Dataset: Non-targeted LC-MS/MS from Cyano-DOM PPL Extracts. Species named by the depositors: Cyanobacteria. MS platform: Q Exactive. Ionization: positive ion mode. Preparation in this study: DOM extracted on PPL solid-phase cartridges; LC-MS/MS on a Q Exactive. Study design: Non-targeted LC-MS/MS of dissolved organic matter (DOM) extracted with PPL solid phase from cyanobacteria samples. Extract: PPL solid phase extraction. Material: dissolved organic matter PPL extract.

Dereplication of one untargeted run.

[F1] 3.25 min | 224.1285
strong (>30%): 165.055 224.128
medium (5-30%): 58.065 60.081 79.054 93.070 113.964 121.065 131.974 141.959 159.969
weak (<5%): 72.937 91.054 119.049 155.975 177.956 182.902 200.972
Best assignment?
Ion formula C12H18NO3+; adduct and structure open. Estimated probability 1.00.
Peak assignments: 58.065: C3H8N+ loss of C9H10O3 | 60.081: C3H10N+ loss of C9H8O3 | 79.054: C6H7+ loss of C6H11NO3 | 91.054: C7H7+ loss of C5H11NO3 | 93.070: C7H9+ loss of C5H9NO3 | 119.049: C8H7O+ loss of C4H11NO2 | 121.065: C8H9O+ loss of C4H9NO2 | 165.055: C9H9O3+ loss of C3H9N | 224.128: C12H18NO3+ (precursor)

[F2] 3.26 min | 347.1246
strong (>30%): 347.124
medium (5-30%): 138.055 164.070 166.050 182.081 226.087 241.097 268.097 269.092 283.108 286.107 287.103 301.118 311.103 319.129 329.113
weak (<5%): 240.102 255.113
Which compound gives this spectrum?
Ion C17H19N2O6+, likely [M+H]+ of C17H18N2O6; structure open. Estimated probability 0.80.
Peak assignments: 138.055: C7H8NO2+ | 164.070: C9H10NO2+ loss of C8H9NO4 | 166.050: C8H8NO3+ loss of C9H11NO3 | 182.081: C9H12NO3+ loss of C8H7NO3 | 226.087: C14H12NO2+ loss of C3H7NO4 | 240.102: C15H14NO2+ loss of C2H5NO4 | 241.097: C14H13N2O2+ loss of C3H6O4 | 255.113: C15H15N2O2+ loss of C2H4O4 | 268.097: C16H14NO3+ loss of CH5NO3 | 269.092: C15H13N2O3+ loss of C2H6O3 | 283.108: C16H15N2O3+ loss of CH2O2 + H2O | 286.107: C16H16NO4+ loss of CH3NO2 | 287.103: C15H15N2O4+ loss of C2H4O2 | 301.118: C16H17N2O4+ loss of CH2O2 | 311.103: C17H15N2O4+ loss of 2 H2O | 319.129: C16H19N2O5+ loss of CO | 329.113: C17H17N2O5+ loss of H2O | 347.124: C17H19N2O6+ (precursor)

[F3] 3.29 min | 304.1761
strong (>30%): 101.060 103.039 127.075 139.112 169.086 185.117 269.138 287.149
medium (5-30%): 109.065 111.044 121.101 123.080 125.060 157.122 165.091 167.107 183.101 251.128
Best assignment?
Ion C14H26NO6+, likely [M+NH4]+ of C14H22O6; structure open. Estimated probability 0.99.
Peak assignments: 101.060: C5H9O2+ | 103.039: C4H7O3+ | 109.065: C7H9O+ loss of C7H17NO5 | 111.044: C6H7O2+ loss of C8H19NO4 | 121.101: C9H13+ loss of C5H13NO6 | 123.080: C8H11O+ loss of C6H15NO5 | 125.060: C7H9O2+ loss of C7H17NO4 | 127.075: C7H11O2+ loss of C7H15NO4 | 139.112: C9H15O+ loss of C5H11NO5 | 157.122: C9H17O2+ loss of C5H9NO4 | 165.091: C10H13O2+ loss of C4H13NO4 | 167.107: C10H15O2+ loss of C4H11NO4 | 169.086: C9H13O3+ loss of C5H13NO3 | 183.101: C10H15O3+ loss of C4H11NO3 | 185.117: C10H17O3+ loss of C4H9NO3 | 251.128: C14H19O4+ loss of 2 H2O + NH3 | 269.138: C14H21O5+ loss of H2O + NH3 | 287.149: C14H23O6+ loss of NH3

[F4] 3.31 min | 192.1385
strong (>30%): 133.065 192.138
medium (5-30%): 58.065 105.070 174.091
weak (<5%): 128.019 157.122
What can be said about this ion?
Ion formula C12H18NO+; adduct and structure open. Estimated probability 0.91.
Ranked candidates for C12H18NO [M]+: 0.30 (4-acetylphenyl)methyl-trimethylazanium, CC(=O)c1ccc(C[N+](C)(C)C)cc1 | 0.70 none of these
Peak assignments: 58.065: C3H8N+ loss of C9H10O | 105.070: C8H9+ loss of C4H9NO | 133.065: C9H9O+ loss of C3H9N | 192.138: C12H18NO+ (precursor)

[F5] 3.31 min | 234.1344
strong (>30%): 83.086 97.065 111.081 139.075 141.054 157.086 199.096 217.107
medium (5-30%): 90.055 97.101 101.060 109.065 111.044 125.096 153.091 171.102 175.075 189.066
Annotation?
Ion C10H20NO5+, likely [M+NH4]+ of C10H16O5; structure open. Estimated probability 0.97.
Peak assignments: 83.086: C6H11+ loss of C4H9NO5 | 97.065: C6H9O+ loss of C4H11NO4 | 97.101: C7H13+ loss of C3H7NO5 | 101.060: C5H9O2+ loss of C5H11NO3 | 109.065: C7H9O+ loss of C3H11NO4 | 111.044: C6H7O2+ loss of C4H13NO3 | 111.081: C7H11O+ loss of C3H9NO4 | 125.096: C8H13O+ loss of C2H7NO4 | 139.075: C8H11O2+ loss of C2H9NO3 | 141.054: C7H9O3+ loss of C3H11NO2 | 153.091: C9H13O2+ loss of CH7NO3 | 157.086: C8H13O3+ loss of C2H7NO2 | 171.102: C9H15O3+ loss of CH5NO2 | 199.096: C10H15O4+ loss of H2O + NH3 | 217.107: C10H17O5+ loss of NH3

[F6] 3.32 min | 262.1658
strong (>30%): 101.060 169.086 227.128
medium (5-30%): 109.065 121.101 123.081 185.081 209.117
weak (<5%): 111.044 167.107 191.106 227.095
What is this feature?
Ion C12H24NO5+, likely [M+NH4]+ of C12H20O5; structure open. Estimated probability 0.99.
Peak assignments: 101.060: C5H9O2+ loss of C7H15NO3 | 109.065: C7H9O+ loss of C5H15NO4 | 121.101: C9H13+ loss of C3H11NO5 | 123.081: C8H11O+ loss of C4H13NO4 | 167.107: C10H15O2+ loss of C2H9NO3 | 169.086: C9H13O3+ loss of C3H11NO2 | 185.081: C9H13O4+ loss of C3H11NO | 209.117: C12H17O3+ loss of 2 H2O + NH3 | 227.128: C12H19O4+ loss of H2O + NH3

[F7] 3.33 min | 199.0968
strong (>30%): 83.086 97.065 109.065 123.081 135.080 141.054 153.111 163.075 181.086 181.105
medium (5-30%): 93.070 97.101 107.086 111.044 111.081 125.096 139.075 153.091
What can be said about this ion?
Ion C10H15O4+, likely [M+H]+ of C10H14O4; structure open. Estimated probability 0.93.
Peak assignments: 83.086: C6H11+ loss of C4H4O4 | 93.070: C7H9+ loss of C3H6O4 | 97.065: C6H9O+ loss of C4H6O3 | 97.101: C7H13+ loss of C3H2O4 | 107.086: C8H11+ loss of C2H4O4 | 109.065: C7H9O+ loss of C3H6O3 | 111.044: C6H7O2+ loss of C4H8O2 | 111.081: C7H11O+ loss of C3H4O3 | 123.081: C8H11O+ loss of C2H4O3 | 125.096: C8H13O+ loss of C2H2O3 | 135.080: C9H11O+ loss of CH2O2 + H2O | 139.075: C8H11O2+ loss of C2H4O2 | 141.054: C7H9O3+ loss of C3H6O | 153.091: C9H13O2+ loss of CH2O2 | 163.075: C10H11O2+ loss of 2 H2O | 181.086: C10H13O3+ loss of H2O

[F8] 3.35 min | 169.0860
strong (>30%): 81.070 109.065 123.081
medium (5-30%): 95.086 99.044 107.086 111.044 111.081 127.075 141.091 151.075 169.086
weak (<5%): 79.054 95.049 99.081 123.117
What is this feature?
Ion formula C9H13O3+; adduct and structure open. Estimated probability 1.00.
Peak assignments: 79.054: C6H7+ loss of C3H6O3 | 81.070: C6H9+ loss of C3H4O3 | 95.086: C7H11+ loss of C2H2O3 | 99.044: C5H7O2+ loss of C4H6O | 107.086: C8H11+ loss of CH2O3 | 109.065: C7H9O+ loss of C2H4O2 | 111.044: C6H7O2+ loss of C3H6O | 111.081: C7H11O+ loss of C2H2O2 | 123.081: C8H11O+ loss of CH2O2 | 127.075: C7H11O2+ loss of C2H2O | 141.091: C8H13O2+ loss of CO | 151.075: C9H11O2+ loss of H2O | 169.086: C9H13O3+ (precursor)

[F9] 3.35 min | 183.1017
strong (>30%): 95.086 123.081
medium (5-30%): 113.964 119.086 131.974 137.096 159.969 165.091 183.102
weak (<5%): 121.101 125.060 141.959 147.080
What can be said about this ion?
Ion C10H15O3+, likely [M+H]+ of C10H14O3; structure open. Estimated probability 0.87.
Peak assignments: 95.086: C7H11+ loss of C3H4O3 | 119.086: C9H11+ loss of CH2O2 + H2O | 121.101: C9H13+ loss of CH2O3 | 123.081: C8H11O+ loss of C2H4O2 | 137.096: C9H13O+ loss of CH2O2 | 165.091: C10H13O2+ loss of H2O | 183.102: C10H15O3+ (precursor)

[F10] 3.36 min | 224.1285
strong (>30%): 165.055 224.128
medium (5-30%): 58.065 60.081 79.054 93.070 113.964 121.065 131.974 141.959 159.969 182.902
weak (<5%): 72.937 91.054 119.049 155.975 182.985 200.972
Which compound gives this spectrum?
Ion formula C12H18NO3+; adduct and structure open. Estimated probability 1.00.
Peak assignments: 58.065: C3H8N+ loss of C9H10O3 | 60.081: C3H10N+ loss of C9H8O3 | 79.054: C6H7+ loss of C6H11NO3 | 91.054: C7H7+ loss of C5H11NO3 | 93.070: C7H9+ loss of C5H9NO3 | 119.049: C8H7O+ loss of C4H11NO2 | 121.065: C8H9O+ loss of C4H9NO2 | 165.055: C9H9O3+ loss of C3H9N | 224.128: C12H18NO3+ (precursor)

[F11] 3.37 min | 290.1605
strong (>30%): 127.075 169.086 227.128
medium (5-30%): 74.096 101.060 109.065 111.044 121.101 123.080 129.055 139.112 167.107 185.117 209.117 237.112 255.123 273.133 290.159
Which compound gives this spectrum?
Ion formula C13H24NO6+; adduct and structure open. Estimated probability 0.99.
Peak assignments: 101.060: C5H9O2+ loss of C8H15NO4 | 109.065: C7H9O+ loss of C6H15NO5 | 111.044: C6H7O2+ loss of C7H17NO4 | 121.101: C9H13+ loss of C4H11NO6 | 123.080: C8H11O+ loss of C5H13NO5 | 127.075: C7H11O2+ loss of C6H13NO4 | 129.055: C6H9O3+ loss of C7H15NO3 | 139.112: C9H15O+ loss of C4H9NO5 | 167.107: C10H15O2+ loss of C3H9NO4 | 169.086: C9H13O3+ loss of C4H11NO3 | 185.117: C10H17O3+ loss of C3H7NO3 | 209.117: C12H17O3+ loss of CH7NO3 | 227.128: C12H19O4+ loss of CH5NO2 | 237.112: C13H17O4+ loss of 2 H2O + NH3 | 255.123: C13H19O5+ loss of H2O + NH3 | 273.133: C13H21O6+ loss of NH3 | 290.159: C13H24NO6+ (precursor)

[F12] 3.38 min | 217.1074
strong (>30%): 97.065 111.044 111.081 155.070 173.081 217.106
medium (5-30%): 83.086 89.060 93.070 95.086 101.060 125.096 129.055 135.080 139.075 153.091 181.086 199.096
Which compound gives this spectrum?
Ion formula C10H17O5+; adduct and structure open. Estimated probability 0.98.
Peak assignments: 83.086: C6H11+ loss of C4H6O5 | 89.060: C4H9O2+ loss of C6H8O3 | 93.070: C7H9+ loss of C3H8O5 | 95.086: C7H11+ loss of C3H6O5 | 97.065: C6H9O+ loss of C4H8O4 | 101.060: C5H9O2+ loss of C5H8O3 | 111.044: C6H7O2+ loss of C4H10O3 | 111.081: C7H11O+ loss of C3H6O4 | 125.096: C8H13O+ loss of C2H4O4 | 129.055: C6H9O3+ loss of C4H8O2 | 135.080: C9H11O+ loss of CH6O4 | 139.075: C8H11O2+ loss of C2H6O3 | 153.091: C9H13O2+ loss of CH2O2 + H2O | 155.070: C8H11O3+ loss of C2H6O2 | 173.081: C8H13O4+ loss of C2H4O | 181.086: C10H13O3+ loss of 2 H2O | 199.096: C10H15O4+ loss of H2O | 217.106: C10H17O5+ (precursor)

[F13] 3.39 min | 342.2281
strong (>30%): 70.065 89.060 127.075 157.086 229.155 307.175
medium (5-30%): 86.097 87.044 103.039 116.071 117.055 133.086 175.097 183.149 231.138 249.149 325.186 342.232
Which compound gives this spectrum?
Ion formula C18H32NO5+; adduct and structure open. Estimated probability 0.93.
Peak assignments: 87.044: C4H7O2+ | 103.039: C4H7O3+ | 117.055: C5H9O3+ | 127.075: C7H11O2+ | 157.086: C8H13O3+ loss of C10H19NO2 | 175.097: C8H15O4+ loss of C10H17NO | 231.138: C15H19O2+ loss of C3H13NO3 | 249.149: C15H21O3+ loss of C3H11NO2

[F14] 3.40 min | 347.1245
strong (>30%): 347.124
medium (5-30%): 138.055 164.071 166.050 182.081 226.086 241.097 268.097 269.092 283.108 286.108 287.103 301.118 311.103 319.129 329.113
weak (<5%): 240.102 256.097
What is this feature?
Ion C17H19N2O6+, likely [M+H]+ of C17H18N2O6; structure open. Estimated probability 0.81.
Peak assignments: 138.055: C7H8NO2+ | 164.071: C9H10NO2+ loss of C8H9NO4 | 166.050: C8H8NO3+ loss of C9H11NO3 | 182.081: C9H12NO3+ loss of C8H7NO3 | 226.086: C14H12NO2+ loss of C3H7NO4 | 240.102: C15H14NO2+ loss of C2H5NO4 | 241.097: C14H13N2O2+ loss of C3H6O4 | 256.097: C15H14NO3+ loss of C2H5NO3 | 268.097: C16H14NO3+ loss of CH5NO3 | 269.092: C15H13N2O3+ loss of C2H6O3 | 283.108: C16H15N2O3+ loss of CH2O2 + H2O | 286.108: C16H16NO4+ loss of CH3NO2 | 287.103: C15H15N2O4+ loss of C2H4O2 | 301.118: C16H17N2O4+ loss of CH2O2 | 311.103: C17H15N2O4+ loss of 2 H2O | 319.129: C16H19N2O5+ loss of CO | 329.113: C17H17N2O5+ loss of H2O | 347.124: C17H19N2O6+ (precursor)

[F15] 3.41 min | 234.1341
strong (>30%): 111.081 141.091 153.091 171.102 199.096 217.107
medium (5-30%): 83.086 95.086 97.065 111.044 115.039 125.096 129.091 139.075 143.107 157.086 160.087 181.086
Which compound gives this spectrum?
Ion formula C10H20NO5+; adduct and structure open. Estimated probability 1.00.
Peak assignments: 83.086: C6H11+ loss of C4H9NO5 | 95.086: C7H11+ loss of C3H9NO5 | 97.065: C6H9O+ loss of C4H11NO4 | 111.044: C6H7O2+ loss of C4H13NO3 | 111.081: C7H11O+ loss of C3H9NO4 | 115.039: C5H7O3+ loss of C5H13NO2 | 125.096: C8H13O+ loss of C2H7NO4 | 129.091: C7H13O2+ loss of C3H7NO3 | 139.075: C8H11O2+ loss of C2H9NO3 | 141.091: C8H13O2+ loss of C2H7NO3 | 143.107: C8H15O2+ loss of C2H5NO3 | 153.091: C9H13O2+ loss of CH7NO3 | 157.086: C8H13O3+ loss of C2H7NO2 | 171.102: C9H15O3+ loss of CH5NO2 | 181.086: C10H13O3+ loss of 2 H2O + NH3 | 199.096: C10H15O4+ loss of H2O + NH3 | 217.107: C10H17O5+ loss of NH3

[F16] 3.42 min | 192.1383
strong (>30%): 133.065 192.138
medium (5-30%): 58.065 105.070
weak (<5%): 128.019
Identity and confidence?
Ion formula C12H18NO+; adduct and structure open. Estimated probability 0.91.
Ranked candidates for C12H18NO [M]+: 0.30 (4-acetylphenyl)methyl-trimethylazanium, CC(=O)c1ccc(C[N+](C)(C)C)cc1 | 0.70 none of these
Peak assignments: 58.065: C3H8N+ loss of C9H10O | 105.070: C8H9+ loss of C4H9NO | 133.065: C9H9O+ loss of C3H9N | 192.138: C12H18NO+ (precursor)

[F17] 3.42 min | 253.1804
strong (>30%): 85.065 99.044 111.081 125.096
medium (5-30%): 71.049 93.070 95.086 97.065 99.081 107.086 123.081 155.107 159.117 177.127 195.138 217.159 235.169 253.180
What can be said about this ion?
Ion formula C15H25O3+; adduct and structure open. Estimated probability 1.00.
Peak assignments: 71.049: C4H7O+ loss of C11H18O2 | 85.065: C5H9O+ loss of C10H16O2 | 93.070: C7H9+ loss of C8H16O3 | 95.086: C7H11+ loss of C8H14O3 | 97.065: C6H9O+ loss of C9H16O2 | 99.044: C5H7O2+ loss of C10H18O | 99.081: C6H11O+ loss of C9H14O2 | 107.086: C8H11+ loss of C7H14O3 | 111.081: C7H11O+ loss of C8H14O2 | 123.081: C8H11O+ loss of C7H14O2 | 125.096: C8H13O+ loss of C7H12O2 | 155.107: C9H15O2+ loss of C6H10O | 159.117: C12H15+ loss of C3H10O3 | 177.127: C12H17O+ loss of C3H8O2 | 195.138: C12H19O2+ loss of C3H6O | 217.159: C15H21O+ loss of 2 H2O | 235.169: C15H23O2+ loss of H2O | 253.180: C15H25O3+ (precursor)

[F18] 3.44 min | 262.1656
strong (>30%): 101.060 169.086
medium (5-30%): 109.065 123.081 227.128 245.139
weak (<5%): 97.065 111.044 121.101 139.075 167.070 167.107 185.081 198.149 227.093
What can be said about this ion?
Ion C12H24NO5+, likely [M+NH4]+ of C12H20O5; structure open. Estimated probability 0.96.
Peak assignments: 101.060: C5H9O2+ loss of C7H15NO3 | 109.065: C7H9O+ loss of C5H15NO4 | 111.044: C6H7O2+ loss of C6H17NO3 | 123.081: C8H11O+ loss of C4H13NO4 | 139.075: C8H11O2+ loss of C4H13NO3 | 167.070: C9H11O3+ loss of C3H13NO2 | 169.086: C9H13O3+ loss of C3H11NO2 | 227.128: C12H19O4+ loss of H2O + NH3 | 245.139: C12H21O5+ loss of NH3

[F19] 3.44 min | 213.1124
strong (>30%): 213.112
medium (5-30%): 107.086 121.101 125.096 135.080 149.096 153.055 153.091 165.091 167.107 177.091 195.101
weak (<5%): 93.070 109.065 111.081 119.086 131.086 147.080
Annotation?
Ion formula C11H17O4+; adduct and structure open. Estimated probability 0.97.
Peak assignments: 93.070: C7H9+ loss of C4H8O4 | 107.086: C8H11+ loss of C3H6O4 | 109.065: C7H9O+ loss of C4H8O3 | 111.081: C7H11O+ loss of C4H6O3 | 119.086: C9H11+ loss of C2H6O4 | 121.101: C9H13+ loss of C2H4O4 | 125.096: C8H13O+ loss of C3H4O3 | 131.086: C10H11+ loss of CH6O4 | 135.080: C9H11O+ loss of C2H6O3 | 147.080: C10H11O+ loss of CH6O3 | 149.096: C10H13O+ loss of CH2O2 + H2O | 153.055: C8H9O3+ loss of C3H8O | 153.091: C9H13O2+ loss of C2H4O2 | 165.091: C10H13O2+ loss of CH4O2 | 167.107: C10H15O2+ loss of CH2O2 | 177.091: C11H13O2+ loss of 2 H2O | 195.101: C11H15O3+ loss of H2O | 213.112: C11H17O4+ (precursor)

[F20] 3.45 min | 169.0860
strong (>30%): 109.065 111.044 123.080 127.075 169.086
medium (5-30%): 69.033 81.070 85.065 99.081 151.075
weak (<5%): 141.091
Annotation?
Ion formula C9H13O3+; adduct and structure open. Estimated probability 1.00. May be an in-source fragment of F18.
Peak assignments: 69.033: C4H5O+ loss of C5H8O2 | 81.070: C6H9+ loss of C3H4O3 | 85.065: C5H9O+ loss of C4H4O2 | 99.081: C6H11O+ loss of C3H2O2 | 109.065: C7H9O+ loss of C2H4O2 | 111.044: C6H7O2+ loss of C3H6O | 123.080: C8H11O+ loss of CH2O2 | 127.075: C7H11O2+ loss of C2H2O | 151.075: C9H11O2+ loss of H2O | 169.086: C9H13O3+ (precursor)

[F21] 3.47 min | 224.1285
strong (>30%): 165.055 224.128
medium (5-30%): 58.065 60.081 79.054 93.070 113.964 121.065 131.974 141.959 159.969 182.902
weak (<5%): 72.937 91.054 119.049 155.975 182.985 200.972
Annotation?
Ion formula C12H18NO3+; adduct and structure open. Estimated probability 1.00.
Peak assignments: 58.065: C3H8N+ loss of C9H10O3 | 60.081: C3H10N+ loss of C9H8O3 | 79.054: C6H7+ loss of C6H11NO3 | 91.054: C7H7+ loss of C5H11NO3 | 93.070: C7H9+ loss of C5H9NO3 | 119.049: C8H7O+ loss of C4H11NO2 | 121.065: C8H9O+ loss of C4H9NO2 | 165.055: C9H9O3+ loss of C3H9N | 224.128: C12H18NO3+ (precursor)

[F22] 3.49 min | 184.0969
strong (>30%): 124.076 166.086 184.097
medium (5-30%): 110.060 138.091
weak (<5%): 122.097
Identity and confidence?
Ion C9H14NO3+, likely [M+H]+ of C9H13NO3; structure open. Estimated probability 0.92.
Ranked candidates for C9H13NO3 [M+H]+: 0.07 CC1(C)OC(=O)C2C(=O)NCCC21 | 0.04 O=C(O)CC12CCCN1C(=O)CC2 (in silico) | 0.89 none of these
Peak assignments: 110.060: C6H8NO+ loss of C3H6O2 | 122.097: C8H12N+ loss of CH2O3 | 124.076: C7H10NO+ loss of C2H4O2 | 138.091: C8H12NO+ loss of CH2O2 | 166.086: C9H12NO2+ loss of H2O | 184.097: C9H14NO3+ (precursor)

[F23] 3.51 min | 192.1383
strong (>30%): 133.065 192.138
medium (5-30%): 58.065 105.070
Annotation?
Ion formula C12H18NO+; adduct and structure open. Estimated probability 0.91.
Ranked candidates for C12H18NO [M]+: 0.30 (4-acetylphenyl)methyl-trimethylazanium, CC(=O)c1ccc(C[N+](C)(C)C)cc1 | 0.70 none of these
Peak assignments: 58.065: C3H8N+ loss of C9H10O | 105.070: C8H9+ loss of C4H9NO | 133.065: C9H9O+ loss of C3H9N | 192.138: C12H18NO+ (precursor)

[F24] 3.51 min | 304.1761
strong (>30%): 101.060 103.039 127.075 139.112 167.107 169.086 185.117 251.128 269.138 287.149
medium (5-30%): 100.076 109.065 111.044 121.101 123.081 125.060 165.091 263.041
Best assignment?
Ion formula C14H26NO6+; adduct and structure open. Estimated probability 1.00.
Peak assignments: 101.060: C5H9O2+ | 103.039: C4H7O3+ | 109.065: C7H9O+ loss of C7H17NO5 | 111.044: C6H7O2+ loss of C8H19NO4 | 121.101: C9H13+ loss of C5H13NO6 | 123.081: C8H11O+ loss of C6H15NO5 | 125.060: C7H9O2+ loss of C7H17NO4 | 127.075: C7H11O2+ loss of C7H15NO4 | 139.112: C9H15O+ loss of C5H11NO5 | 165.091: C10H13O2+ loss of C4H13NO4 | 167.107: C10H15O2+ loss of C4H11NO4 | 169.086: C9H13O3+ loss of C5H13NO3 | 185.117: C10H17O3+ loss of C4H9NO3 | 251.128: C14H19O4+ loss of 2 H2O + NH3 | 269.138: C14H21O5+ loss of H2O + NH3 | 287.149: C14H23O6+ loss of NH3

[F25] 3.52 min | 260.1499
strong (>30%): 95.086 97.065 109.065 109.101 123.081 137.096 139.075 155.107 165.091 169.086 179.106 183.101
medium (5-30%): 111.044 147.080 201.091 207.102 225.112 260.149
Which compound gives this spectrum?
Ion formula C12H22NO5+; adduct and structure open. Estimated probability 1.00.
Peak assignments: 95.086: C7H11+ loss of C5H11NO5 | 97.065: C6H9O+ loss of C6H13NO4 | 109.065: C7H9O+ loss of C5H13NO4 | 109.101: C8H13+ loss of C4H9NO5 | 111.044: C6H7O2+ loss of C6H15NO3 | 123.081: C8H11O+ loss of C4H11NO4 | 137.096: C9H13O+ loss of C3H9NO4 | 139.075: C8H11O2+ loss of C4H11NO3 | 147.080: C10H11O+ loss of C2H11NO4 | 155.107: C9H15O2+ loss of C3H7NO3 | 165.091: C10H13O2+ loss of C2H9NO3 | 169.086: C9H13O3+ loss of C3H9NO2 | 179.106: C11H15O2+ loss of CH7NO3 | 183.101: C10H15O3+ loss of C2H7NO2 | 207.102: C12H15O3+ loss of 2 H2O + NH3 | 225.112: C12H17O4+ loss of H2O + NH3 | 260.149: C12H22NO5+ (precursor)

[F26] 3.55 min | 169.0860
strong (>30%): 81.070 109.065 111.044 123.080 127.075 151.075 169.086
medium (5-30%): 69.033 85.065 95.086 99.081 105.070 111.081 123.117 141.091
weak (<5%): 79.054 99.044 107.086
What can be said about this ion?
Ion formula C9H13O3+; adduct and structure open. Estimated probability 1.00.
Peak assignments: 69.033: C4H5O+ loss of C5H8O2 | 79.054: C6H7+ loss of C3H6O3 | 81.070: C6H9+ loss of C3H4O3 | 85.065: C5H9O+ loss of C4H4O2 | 95.086: C7H11+ loss of C2H2O3 | 99.044: C5H7O2+ loss of C4H6O | 99.081: C6H11O+ loss of C3H2O2 | 105.070: C8H9+ loss of CH2O2 + H2O | 107.086: C8H11+ loss of CH2O3 | 109.065: C7H9O+ loss of C2H4O2 | 111.044: C6H7O2+ loss of C3H6O | 111.081: C7H11O+ loss of C2H2O2 | 123.080: C8H11O+ loss of CH2O2 | 127.075: C7H11O2+ loss of C2H2O | 141.091: C8H13O2+ loss of CO | 151.075: C9H11O2+ loss of H2O | 169.086: C9H13O3+ (precursor)

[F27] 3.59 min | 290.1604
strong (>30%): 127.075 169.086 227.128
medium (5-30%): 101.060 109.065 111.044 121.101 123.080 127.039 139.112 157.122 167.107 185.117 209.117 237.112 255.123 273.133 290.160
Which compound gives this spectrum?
Ion formula C13H24NO6+; adduct and structure open. Estimated probability 0.99.
Peak assignments: 101.060: C5H9O2+ loss of C8H15NO4 | 109.065: C7H9O+ loss of C6H15NO5 | 111.044: C6H7O2+ loss of C7H17NO4 | 121.101: C9H13+ loss of C4H11NO6 | 123.080: C8H11O+ loss of C5H13NO5 | 127.039: C6H7O3+ loss of C7H17NO3 | 127.075: C7H11O2+ loss of C6H13NO4 | 139.112: C9H15O+ loss of C4H9NO5 | 157.122: C9H17O2+ loss of C4H7NO4 | 167.107: C10H15O2+ loss of C3H9NO4 | 169.086: C9H13O3+ loss of C4H11NO3 | 185.117: C10H17O3+ loss of C3H7NO3 | 209.117: C12H17O3+ loss of CH7NO3 | 227.128: C12H19O4+ loss of CH5NO2 | 237.112: C13H17O4+ loss of 2 H2O + NH3 | 255.123: C13H19O5+ loss of H2O + NH3 | 273.133: C13H21O6+ loss of NH3 | 290.160: C13H24NO6+ (precursor)

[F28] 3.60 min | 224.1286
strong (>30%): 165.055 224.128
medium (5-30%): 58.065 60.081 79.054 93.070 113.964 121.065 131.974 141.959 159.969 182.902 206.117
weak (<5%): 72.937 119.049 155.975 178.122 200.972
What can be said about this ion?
Ion formula C12H18NO3+; adduct and structure open. Estimated probability 1.00.
Peak assignments: 58.065: C3H8N+ loss of C9H10O3 | 60.081: C3H10N+ loss of C9H8O3 | 79.054: C6H7+ loss of C6H11NO3 | 93.070: C7H9+ loss of C5H9NO3 | 119.049: C8H7O+ loss of C4H11NO2 | 121.065: C8H9O+ loss of C4H9NO2 | 165.055: C9H9O3+ loss of C3H9N | 178.122: C11H16NO+ loss of CH2O2 | 206.117: C12H16NO2+ loss of H2O | 224.128: C12H18NO3+ (precursor)

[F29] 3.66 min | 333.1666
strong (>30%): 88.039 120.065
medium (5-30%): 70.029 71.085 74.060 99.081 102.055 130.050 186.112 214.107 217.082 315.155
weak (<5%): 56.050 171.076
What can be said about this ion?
Ion C14H25N2O7+, likely [M+H]+ of C14H24N2O7; structure open. Estimated probability 1.00.
Ranked candidates for C14H24N2O7 [M+H]+: 0.19 CCCCCC(=O)NC(CC(=O)O)C(=O)NC(C(=O)O)C(C)O (in silico) | 0.81 none of these
Peak assignments: 56.050: C3H6N+ | 70.029: C3H4NO+ | 71.085: C5H11+ | 74.060: C3H8NO+ | 88.039: C3H6NO2+ | 99.081: C6H11O+ | 102.055: C4H8NO2+ | 120.065: C4H10NO3+ | 130.050: C5H8NO3+ | 171.076: C7H11N2O3+ loss of C7H14O4 | 186.112: C9H16NO3+ loss of C5H9NO4 | 214.107: C10H16NO4+ loss of C4H9NO3 | 217.082: C8H13N2O5+ loss of C6H12O2 | 315.155: C14H23N2O6+ loss of H2O
